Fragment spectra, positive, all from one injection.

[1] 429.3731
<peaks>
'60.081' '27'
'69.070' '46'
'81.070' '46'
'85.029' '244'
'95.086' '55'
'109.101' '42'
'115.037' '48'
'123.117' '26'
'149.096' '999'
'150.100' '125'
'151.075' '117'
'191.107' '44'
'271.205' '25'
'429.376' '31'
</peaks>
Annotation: Ion formula C29H49O2+; adduct and structure open. Confidence 0.99. Retention 5.7 min.
Possible structures for C29H48O2 [M+H]+ (probability): CC(=CCCC1(C)CCc2c(C)c(O)c(C)c(C)c2O1)CCCC(C)CCCC(C)C (0.32); CCC(C)=CCCC(C)CCCC(C)CCCC1(C)CCc2cc(O)c(C)c(C)c2O1 (0.04); Cc1c(C)c2c(c(C)c1O)CCC(C)(CCCC(C)CCCC(C)CCC1CC1C)O2 (0.03); something else (0.61)
Peak assignments: 429.376: precursor; 191.107: C12H15O2+; 151.075: C9H11O2+; 149.096: C10H13O+; 109.101: C8H13+; 95.086: C7H11+; 85.029: C4H5O2+; 81.070: C6H9+; 69.070: C5H9+

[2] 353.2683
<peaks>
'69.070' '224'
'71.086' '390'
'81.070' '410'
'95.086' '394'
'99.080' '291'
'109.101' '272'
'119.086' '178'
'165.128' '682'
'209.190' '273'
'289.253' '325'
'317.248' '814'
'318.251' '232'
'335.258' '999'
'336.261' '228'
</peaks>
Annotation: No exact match. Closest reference: FA 18:2;O ([M+H]+ 297.2424), shifted by +56.0262 (+C3H4O). Formula C21H36O4, [M+H]+. Treat the relationship as a lead only. Retention 5.8 min.
Peak assignments: 335.258: C21H35O3+ loss of H2O; 317.248: C21H33O2+ loss of 2 H2O; 289.253: C20H33O+ loss of CH2O2 + H2O; 165.128: C11H17O+; 119.086: C9H11+; 109.101: C8H13+; 99.080: C6H11O+; 95.086: C7H11+; 81.070: C6H9+; 71.086: C5H11+; 69.070: C5H9+

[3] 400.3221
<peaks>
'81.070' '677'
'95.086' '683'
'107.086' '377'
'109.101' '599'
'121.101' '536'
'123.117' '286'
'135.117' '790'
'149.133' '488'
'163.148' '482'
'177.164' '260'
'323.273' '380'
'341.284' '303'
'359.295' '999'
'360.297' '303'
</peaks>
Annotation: Ion formula C26H42NO2+; adduct and structure open. Likely class: Steroids and steroid derivatives. Confidence 0.97. Retention 5.8 min.
Peak assignments: 359.295: C24H39O2+ loss of C2H3N; 341.284: C24H37O+ loss of C2H5NO; 323.273: C24H35+ loss of C2H7NO2; 177.164: C13H21+; 163.148: C12H19+; 149.133: C11H17+; 135.117: C10H15+; 123.117: C9H15+; 121.101: C9H13+; 109.101: C8H13+; 107.086: C8H11+; 95.086: C7H11+; 81.070: C6H9+

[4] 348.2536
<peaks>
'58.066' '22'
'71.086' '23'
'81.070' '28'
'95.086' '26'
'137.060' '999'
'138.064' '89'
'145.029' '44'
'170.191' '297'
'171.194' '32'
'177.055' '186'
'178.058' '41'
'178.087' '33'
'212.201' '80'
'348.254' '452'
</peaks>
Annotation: Ion formula C21H34NO3+; adduct and structure open. Confidence 0.99. Retention 5.8 min.
Peak assignments: 348.254: precursor; 212.201: C13H26NO+; 177.055: C10H9O3+; 170.191: C11H24N+; 145.029: C9H5O2+; 137.060: C8H9O2+

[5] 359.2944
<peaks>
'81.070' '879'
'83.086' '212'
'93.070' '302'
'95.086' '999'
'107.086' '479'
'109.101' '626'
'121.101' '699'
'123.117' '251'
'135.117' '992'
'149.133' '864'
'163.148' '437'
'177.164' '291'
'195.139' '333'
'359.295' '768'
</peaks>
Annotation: Ion formula C24H39O2+; adduct and structure open. Likely class: Steroids and steroid derivatives. Confidence 1.00. Retention 5.8 min.
Peak assignments: 359.295: precursor; 195.139: C12H19O2+; 177.164: C13H21+; 163.148: C12H19+; 149.133: C11H17+; 135.117: C10H15+; 123.117: C9H15+; 121.101: C9H13+; 109.101: C8H13+; 107.086: C8H11+; 95.086: C7H11+; 93.070: C7H9+; 83.086: C6H11+; 81.070: C6H9+

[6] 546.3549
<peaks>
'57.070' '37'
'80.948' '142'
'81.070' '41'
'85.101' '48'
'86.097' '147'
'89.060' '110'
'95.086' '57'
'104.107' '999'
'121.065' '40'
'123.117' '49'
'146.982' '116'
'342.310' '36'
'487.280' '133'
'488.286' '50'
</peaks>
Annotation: [M+Na]+ of C26H54NO7P. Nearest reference: LPC 18:0; the fit is partial. Class: lysophosphatidylcholine. Retention 5.8 min.
Peak assignments: 487.280: C23H45NaO7P+ loss of C3H9N; 146.982: C2H5NaO4P+; 104.107: C5H14NO+; 95.086: C7H11+; 86.097: C5H12N+; 85.101: C6H13+; 81.070: C6H9+; 57.070: C4H9+

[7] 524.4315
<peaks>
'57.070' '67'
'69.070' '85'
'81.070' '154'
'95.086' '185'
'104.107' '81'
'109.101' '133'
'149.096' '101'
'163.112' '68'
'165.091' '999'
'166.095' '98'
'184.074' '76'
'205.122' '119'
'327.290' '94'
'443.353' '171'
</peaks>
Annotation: Ion formula C31H58NO5+; adduct and structure open. Likely class: Prenol lipids. Confidence 0.96. Retention 6.0 min.
Peak assignments: 443.353: C29H47O3+ loss of C2H11NO2; 327.290: C20H39O3+; 205.122: C13H17O2+; 165.091: C10H13O2+; 163.112: C11H15O+; 149.096: C10H13O+; 109.101: C8H13+; 95.086: C7H11+; 81.070: C6H9+; 69.070: C5H9+; 57.070: C4H9+

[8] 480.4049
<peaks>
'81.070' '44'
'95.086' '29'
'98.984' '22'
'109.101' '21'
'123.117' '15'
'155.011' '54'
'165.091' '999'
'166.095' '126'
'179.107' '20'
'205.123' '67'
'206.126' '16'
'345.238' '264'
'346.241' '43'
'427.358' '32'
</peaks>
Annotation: C29H54NO4+; most likely C29H50O4 as [M+NH4]+. No structure assigned. Likely class: Prenol lipids. Confidence 0.97. Retention 6.0 min.
Possible structures for C29H50O4 [M+NH4]+ (probability): Cc1c(C)c2c(c(C)c1O)CCC(C)(CCCC(C)CCCC(C)(O)CCCC(C)(C)O)O2 (0.30); Cc1c(C)c2c(c(C)c1O)CCC(C)(CCCC(C)CC(O)CC(C)CCCC(C)(C)O)O2 (0.05); something else (0.65)
Peak assignments: 205.123: C13H17O2+; 165.091: C10H13O2+; 81.070: C6H9+

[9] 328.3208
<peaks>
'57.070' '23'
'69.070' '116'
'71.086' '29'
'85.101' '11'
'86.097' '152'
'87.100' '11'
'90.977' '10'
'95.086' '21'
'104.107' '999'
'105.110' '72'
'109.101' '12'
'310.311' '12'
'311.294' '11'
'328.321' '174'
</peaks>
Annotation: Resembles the [M+H]+ spectrum of Pentadecanoyl Ethanolamide (CCCCCCCCCCCCCCC(=O)NCCO, m/z 286.2741); the precursor differs by +C3H6. That gives C20H41NO2 ([M+H]+). Probably C3H6 more (longer chain); the site is not known. The formula is firmer than the structure. Retention 6.4 min.
Peak assignments: 328.321: precursor; 311.294: C20H39O2+ loss of NH3; 310.311: C20H40NO+ loss of H2O; 109.101: C8H13+; 104.107: C5H14NO+; 95.086: C7H11+; 85.101: C6H13+; 71.086: C5H11+; 69.070: C5H9+; 57.070: C4H9+

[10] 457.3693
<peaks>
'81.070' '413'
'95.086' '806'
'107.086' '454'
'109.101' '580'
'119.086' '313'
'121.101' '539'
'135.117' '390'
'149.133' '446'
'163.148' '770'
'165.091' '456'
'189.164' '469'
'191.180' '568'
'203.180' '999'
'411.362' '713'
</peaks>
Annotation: C30H49O3+; most likely C30H48O3 as [M+H]+. No structure assigned. Likely class: Prenol lipids. Confidence 0.95. Retention 6.5 min.
Possible structures for C30H48O3 [M+H]+ (probability): Oleanolic acid, CC1(C)CCC2(C(=O)O)CCC3(C)C(=CCC4C5(C)CCC(O)C(C)(C)C5CCC43C)C2C1 (0.30); Ursolic acid, CC1CCC2(C(=O)O)CCC3(C)C(=CCC4C5(C)CCC(O)C(C)(C)C5CCC43C)C2C1C (0.15); CC(C)=C1CCC2(C(=O)O)CCC3(C)C(CCC4C5(C)CCC(O)C(C)(C)C5CCC43C)C12 (0.08); 28-oxoallobetulin, CC1(C)CCC23CCC4(C)C(CCC5C6(C)CCC(O)C(C)(C)C6CCC54C)C2C1OC3=O (0.04); Maprounic acid, CC1(C)CCC2(C(=O)O)CC=C3C(C)(CCC4C3(C)CCC3C(C)(C)C(O)CCC43C)C2C1 (0.03); something else (0.40)
Peak assignments: 411.362: C29H47O+ loss of CH2O2; 203.180: C15H23+; 191.180: C14H23+; 189.164: C14H21+; 165.091: C10H13O2+; 163.148: C12H19+; 149.133: C11H17+; 135.117: C10H15+; 121.101: C9H13+; 119.086: C9H11+; 109.101: C8H13+; 107.086: C8H11+; 95.086: C7H11+; 81.070: C6H9+

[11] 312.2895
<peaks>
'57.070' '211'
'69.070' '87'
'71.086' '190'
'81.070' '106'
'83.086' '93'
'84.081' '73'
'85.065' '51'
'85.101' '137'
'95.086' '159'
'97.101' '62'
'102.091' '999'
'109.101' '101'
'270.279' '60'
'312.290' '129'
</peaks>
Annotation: Ion formula C19H38NO2+; adduct and structure open. Confidence 0.96. Retention 6.6 min.
Peak assignments: 312.290: precursor; 270.279: C17H36NO+ loss of C2H2O; 109.101: C8H13+; 102.091: C5H12NO+; 97.101: C7H13+; 95.086: C7H11+; 85.101: C6H13+; 85.065: C5H9O+; 84.081: C5H10N+; 83.086: C6H11+; 81.070: C6H9+; 71.086: C5H11+; 69.070: C5H9+; 57.070: C4H9+

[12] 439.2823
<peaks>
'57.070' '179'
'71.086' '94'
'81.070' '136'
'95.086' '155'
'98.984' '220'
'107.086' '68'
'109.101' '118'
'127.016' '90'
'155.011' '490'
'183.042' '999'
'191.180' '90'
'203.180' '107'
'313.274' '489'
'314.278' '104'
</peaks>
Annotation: C21H44O7P+; most likely C21H43O7P as [M+H]+. No structure assigned. Likely class: Glycerophospholipids. Confidence 0.94. Retention 6.7 min.
Possible structures for C21H43O7P [M+H]+ (probability): CCCCCCCCCCCCCCCC(=O)OCC(O)COP(=O)(O)OCC (0.48); CCCCCCCCCCCCCCCC(=O)OCC(O)COP(=O)(OC)OC (0.10); something else (0.42)
Peak assignments: 313.274: C19H37O3+; 203.180: C15H23+; 191.180: C14H23+; 183.042: C5H12O5P+; 155.011: C3H8O5P+; 127.016: C2H8O4P+; 109.101: C8H13+; 107.086: C8H11+; 98.984: H4O4P+; 95.086: C7H11+; 81.070: C6H9+; 71.086: C5H11+; 57.070: C4H9+

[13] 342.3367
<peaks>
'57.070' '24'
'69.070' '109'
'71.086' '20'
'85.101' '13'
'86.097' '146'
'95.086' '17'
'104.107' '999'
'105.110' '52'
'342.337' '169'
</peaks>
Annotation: C21H44NO2+; most likely C21H43NO2 as [M+H]+. No structure assigned. Confidence 0.95. Retention 6.7 min.
Possible structures for C21H43NO2 [M+H]+ (probability): N-[(2R)-1-hydroxy-3-methylbutan-2-yl]hexadecanamide, CCCCCCCCCCCCCCCC(=O)NC(CO)C(C)C (0.30); something else (0.70)
Peak assignments: 342.337: precursor; 104.107: C5H14NO+; 86.097: C5H12N+; 69.070: C5H9+

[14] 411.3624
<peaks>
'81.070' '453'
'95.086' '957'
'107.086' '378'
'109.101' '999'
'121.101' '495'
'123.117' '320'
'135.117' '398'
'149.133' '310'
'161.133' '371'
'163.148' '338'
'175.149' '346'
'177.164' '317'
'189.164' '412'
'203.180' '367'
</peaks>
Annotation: Ion formula C29H47O+; adduct and structure open. Confidence 0.97. Retention 6.7 min.
Peak assignments: 203.180: C15H23+; 189.164: C14H21+; 177.164: C13H21+; 175.149: C13H19+; 163.148: C12H19+; 161.133: C12H17+; 149.133: C11H17+; 135.117: C10H15+; 123.117: C9H15+; 121.101: C9H13+; 109.101: C8H13+; 107.086: C8H11+; 95.086: C7H11+; 81.070: C6H9+

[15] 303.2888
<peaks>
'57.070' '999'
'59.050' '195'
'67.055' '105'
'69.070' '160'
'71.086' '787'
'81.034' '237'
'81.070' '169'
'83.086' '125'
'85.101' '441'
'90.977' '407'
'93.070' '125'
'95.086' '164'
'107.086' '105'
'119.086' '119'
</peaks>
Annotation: C18H39O3+; most likely C18H38O3 as [M+H]+. No structure assigned. Confidence 0.92. Retention 6.8 min.
Peak assignments: 107.086: C8H11+; 95.086: C7H11+; 93.070: C7H9+; 85.101: C6H13+; 83.086: C6H11+; 81.070: C6H9+; 71.086: C5H11+; 69.070: C5H9+; 67.055: C5H7+; 59.050: C3H7O+; 57.070: C4H9+

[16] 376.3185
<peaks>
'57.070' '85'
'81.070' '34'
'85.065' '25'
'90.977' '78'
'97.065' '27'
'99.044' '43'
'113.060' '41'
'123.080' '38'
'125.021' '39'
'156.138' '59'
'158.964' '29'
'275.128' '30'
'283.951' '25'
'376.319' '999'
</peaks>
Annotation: Ion formula C22H43NNaO2+; adduct and structure open. Another ion of the same compound would help confirm this. Confidence 0.97. Retention 6.8 min.
Peak assignments: 376.319: precursor; 156.138: C9H18NO+; 123.080: C8H11O+; 113.060: C6H9O2+; 99.044: C5H7O2+; 97.065: C6H9O+; 85.065: C5H9O+; 81.070: C6H9+; 57.070: C4H9+

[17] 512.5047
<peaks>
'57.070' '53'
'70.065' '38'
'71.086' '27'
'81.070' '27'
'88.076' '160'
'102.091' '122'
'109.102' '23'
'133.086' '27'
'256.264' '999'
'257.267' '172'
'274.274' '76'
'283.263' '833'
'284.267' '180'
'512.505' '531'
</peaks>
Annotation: Ion formula C32H66NO3+; adduct and structure open. Confidence 0.99. Retention 6.9 min.
Peak assignments: 512.505: precursor; 283.263: C18H35O2+; 274.274: C16H36NO2+; 256.264: C16H34NO+; 102.091: C5H12NO+; 88.076: C4H10NO+; 57.070: C4H9+

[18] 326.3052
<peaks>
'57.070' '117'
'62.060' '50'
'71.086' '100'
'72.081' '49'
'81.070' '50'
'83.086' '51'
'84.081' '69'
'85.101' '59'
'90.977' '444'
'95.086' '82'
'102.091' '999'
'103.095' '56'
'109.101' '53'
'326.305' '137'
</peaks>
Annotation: Ion formula C20H40NO2+; adduct and structure open. Confidence 1.00. Retention 6.9 min.
Peak assignments: 326.305: precursor; 109.101: C8H13+; 102.091: C5H12NO+; 95.086: C7H11+; 85.101: C6H13+; 84.081: C5H10N+; 83.086: C6H11+; 81.070: C6H9+; 72.081: C4H10N+; 71.086: C5H11+; 62.060: C2H8NO+; 57.070: C4H9+

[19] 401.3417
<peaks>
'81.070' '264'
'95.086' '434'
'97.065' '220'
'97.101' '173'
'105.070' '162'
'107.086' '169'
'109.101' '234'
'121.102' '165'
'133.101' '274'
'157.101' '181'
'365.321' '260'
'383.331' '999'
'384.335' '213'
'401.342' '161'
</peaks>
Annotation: Ion formula C27H45O2+; adduct and structure open. Confidence 1.00. Retention 7.1 min.
Peak assignments: 401.342: precursor; 383.331: C27H43O+ loss of H2O; 365.321: C27H41+ loss of 2 H2O; 157.101: C12H13+; 133.101: C10H13+; 121.102: C9H13+; 109.101: C8H13+; 107.086: C8H11+; 105.070: C8H9+; 97.101: C7H13+; 97.065: C6H9O+; 95.086: C7H11+; 81.070: C6H9+

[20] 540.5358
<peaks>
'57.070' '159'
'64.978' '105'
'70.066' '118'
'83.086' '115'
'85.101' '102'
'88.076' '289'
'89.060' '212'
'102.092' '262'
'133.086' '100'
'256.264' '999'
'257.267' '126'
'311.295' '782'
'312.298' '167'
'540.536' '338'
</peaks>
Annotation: Ion formula C34H70NO3+; adduct and structure open. Confidence 0.98. Retention 7.2 min.
Possible structures for C34H69NO3 [M+H]+ (probability): 2-[dodecyl(2-hydroxyethyl)amino]ethyl octadecanoate, CCCCCCCCCCCCCCCCCC(=O)OCCN(CCO)CCCCCCCCCCCC (0.14); something else (0.86)
Peak assignments: 540.536: precursor; 311.295: C20H39O2+; 256.264: C16H34NO+; 102.092: C5H12NO+; 88.076: C4H10NO+; 85.101: C6H13+; 83.086: C6H11+; 70.066: C4H8N+; 57.070: C4H9+

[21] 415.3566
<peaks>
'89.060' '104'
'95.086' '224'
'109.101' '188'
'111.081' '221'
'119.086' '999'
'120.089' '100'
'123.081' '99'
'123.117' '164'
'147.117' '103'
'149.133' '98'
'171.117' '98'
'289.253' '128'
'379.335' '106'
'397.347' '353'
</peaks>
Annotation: Ion formula C28H47O2+; adduct and structure open. Confidence 1.00. Retention 7.4 min.
Peak assignments: 397.347: C28H45O+ loss of H2O; 289.253: C20H33O+; 171.117: C13H15+; 149.133: C11H17+; 147.117: C11H15+; 123.117: C9H15+; 123.081: C8H11O+; 119.086: C9H11+; 111.081: C7H11O+; 109.101: C8H13+; 95.086: C7H11+

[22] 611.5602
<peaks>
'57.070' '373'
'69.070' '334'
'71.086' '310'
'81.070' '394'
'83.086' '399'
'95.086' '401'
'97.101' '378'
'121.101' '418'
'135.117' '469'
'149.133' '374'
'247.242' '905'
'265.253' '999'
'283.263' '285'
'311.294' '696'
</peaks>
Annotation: Ion formula C38H75O5+; adduct and structure open. Another ion of the same compound would help confirm this. Confidence 0.92. Retention 7.5 min.
Peak assignments: 311.294: C20H39O2+; 283.263: C18H35O2+; 265.253: C18H33O+; 247.242: C18H31+; 149.133: C11H17+; 135.117: C10H15+; 121.101: C9H13+; 97.101: C7H13+; 95.086: C7H11+; 83.086: C6H11+; 81.070: C6H9+; 71.086: C5H11+; 69.070: C5H9+; 57.070: C4H9+

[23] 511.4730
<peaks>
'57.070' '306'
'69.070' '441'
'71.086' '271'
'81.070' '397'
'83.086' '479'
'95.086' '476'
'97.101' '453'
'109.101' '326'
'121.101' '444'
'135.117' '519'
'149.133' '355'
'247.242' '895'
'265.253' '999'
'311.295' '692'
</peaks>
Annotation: Ion formula C32H63O4+; adduct and structure open. Likely class: Fatty Acyls. Confidence 0.94. Retention 7.8 min.
Peak assignments: 311.295: C20H39O2+; 265.253: C18H33O+; 247.242: C18H31+; 149.133: C11H17+; 135.117: C10H15+; 121.101: C9H13+; 109.101: C8H13+; 97.101: C7H13+; 95.086: C7H11+; 83.086: C6H11+; 81.070: C6H9+; 71.086: C5H11+; 69.070: C5H9+; 57.070: C4H9+

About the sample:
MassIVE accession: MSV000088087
